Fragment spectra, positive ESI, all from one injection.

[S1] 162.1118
43.0167(15) (C2H3O+ (C5H13NO2 lost)); 60.0802(203) (C3H10N+ (C4H6O3 lost)); 85.0282(49) (C4H5O2+ (C3H11NO lost)); 98.0231(11); 98.0593(34) (C5H8NO+ (C2H8O2 lost)); 102.0905(30) (C5H12NO+ (C2H4O2 lost)); 103.0387(140) (C4H7O3+ (C3H9N lost)); 116.0706(34) (C5H10NO2+ (C2H6O lost)); 162.1122(1000) (C7H16NO3+ (precursor))
-> Ion formula C7H16NO3+; adduct and structure open. Elutes at 1.5 min.

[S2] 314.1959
43.0173(115) (C2H3O+); 70.0653(114) (C4H8N+); 88.0756(42) (C4H10NO+); 97.0640(74) (C6H9O+); 111.0801(94) (C7H11O+); 121.0645(41) (C8H9O+ (C8H19NO4 lost)); 122.0969(41) (C8H12N+ (C8H16O5 lost)); 139.0756(1000) (C8H11O2+ (C8H17NO3 lost)); 147.1156(46) (C11H15+ (C5H13NO5 lost)); 154.1209(42); 163.1111(43) (C11H15O+ (C5H13NO4 lost)); 166.1217(137) (C10H16NO+ (C6H12O4 lost)); 174.0904(42); 208.1720(77); 218.1139(42); 253.1443(43) (C14H21O4+ (C2H7NO lost)); 256.1534(44) (C13H22NO4+ (C3H6O lost)); 278.1747(196) (C16H24NO3+ (2 H2O lost)); 296.1862(533) (C16H26NO4+ (H2O lost)); 314.1957(49) (C16H28NO5+ (precursor))
-> Ion C16H28NO5+, likely [M+H]+ of C16H27NO5; structure open. Elutes at 2.1 min.

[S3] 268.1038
55.0178(109) (C3H3O+); 94.0401(146) (C4H4N3+ (C6H10N2O4 lost)); 119.0357(157) (C5H3N4+ (C5H11NO4 lost)); 136.0618(1000) (C5H6N5+ protonated adenine)
-> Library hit: Adenosine; C10H13N5O4; [M+H]+; Nc1ncnc2c1ncn2C1OC(CO)C(O)C1O. Elutes at 2.1 min.

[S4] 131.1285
60.0552(416); 72.0807(1000) (C4H10N+ (CH5N3 lost)); 114.1024(284) (C5H12N3+ (NH3 lost)); 131.1286(229) (C5H15N4+ (precursor))
-> Ion formula C5H15N4+; adduct and structure open. Elutes at 1.4 min.

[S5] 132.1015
41.0381(208) (C3H5+ (C3H9NO2 lost)); 43.0537(482) (C3H7+ (C3H7NO2 lost)); 44.0492(1000) (C2H6N+ (C4H8O2 lost)); 57.0566(50); 69.0697(383) (C5H9+ (CH5NO2 lost)); 72.0809(41); 86.0963(880) (C5H12N+ (CH2O2 lost))
-> Level 3: C6H13NO2 | [M+H]+ | Leucine or isomer | CC(C)CC(N)C(=O)O Alternative with the same formula: Isoleucine (CCC(C)C(N)C(=O)O). Elutes at 2.1 min.

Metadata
Organism or sample type: Aspergillus section Flavi
Instrument: Agilent Quadrupole Time-of-Flight LC/MS
Sample metadata: time: 7 days; material: agar culture plugs; extract: isopropanol:ethyl acetate (1:3) with 1% formic acid; medium: Czapek yeast agar (CYA)
Project: Chemodiversity in Aspergillus section Flavi
Accession: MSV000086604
